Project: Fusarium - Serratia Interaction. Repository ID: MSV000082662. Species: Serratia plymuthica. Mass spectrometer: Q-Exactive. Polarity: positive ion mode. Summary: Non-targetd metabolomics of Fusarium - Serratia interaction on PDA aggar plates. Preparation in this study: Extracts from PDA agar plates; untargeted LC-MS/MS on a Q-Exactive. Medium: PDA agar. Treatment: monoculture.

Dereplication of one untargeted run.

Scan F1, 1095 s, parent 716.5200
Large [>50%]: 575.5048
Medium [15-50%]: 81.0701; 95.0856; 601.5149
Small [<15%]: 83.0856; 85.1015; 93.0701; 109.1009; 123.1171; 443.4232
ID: phosphatidylethanolamine; PE 34:2; C39H74NO8P; [M+H]+.
Peak formulas, by exact mass: m/z 81.0701 C6H9+; m/z 83.0856 C6H11+; m/z 85.1015 C6H13+; m/z 93.0701 C7H9+; m/z 95.0856 C7H11+; m/z 109.1009 C8H13+; m/z 123.1171 C9H15+; m/z 575.5048 C37H67O4+ (C2H8NO4P lost)

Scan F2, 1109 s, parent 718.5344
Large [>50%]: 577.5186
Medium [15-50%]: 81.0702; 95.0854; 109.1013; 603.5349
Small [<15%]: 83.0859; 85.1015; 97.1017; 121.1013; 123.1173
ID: Lipid: PE 34:1 (C39H76NO8P, [M+H]+).
Peak formulas, by exact mass: m/z 81.0702 C6H9+; m/z 83.0859 C6H11+; m/z 95.0854 C7H11+; m/z 109.1013 C8H13+; m/z 121.1013 C9H13+; m/z 123.1173 C9H15+; m/z 577.5186 C37H69O4+ (C2H8NO4P lost)

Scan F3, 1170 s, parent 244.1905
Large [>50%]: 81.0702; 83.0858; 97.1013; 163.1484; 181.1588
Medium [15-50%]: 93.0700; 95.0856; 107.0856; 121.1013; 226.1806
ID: The ion is C13H26NO3+. Confidence 1.00.
Peak formulas, by exact mass: m/z 81.0702 C6H9+ (C7H17NO3 lost); m/z 83.0858 C6H11+ (C7H15NO3 lost); m/z 93.0700 C7H9+ (C6H17NO3 lost); m/z 95.0856 C7H11+ (C6H15NO3 lost); m/z 97.1013 C7H13+ (C6H13NO3 lost); m/z 107.0856 C8H11+ (C5H15NO3 lost); m/z 121.1013 C9H13+ (C4H13NO3 lost); m/z 163.1484 C12H19+ (CH7NO3 lost); m/z 181.1588 C12H21O+ (CH5NO2 lost); m/z 226.1806 C13H24NO2+ (H2O lost)
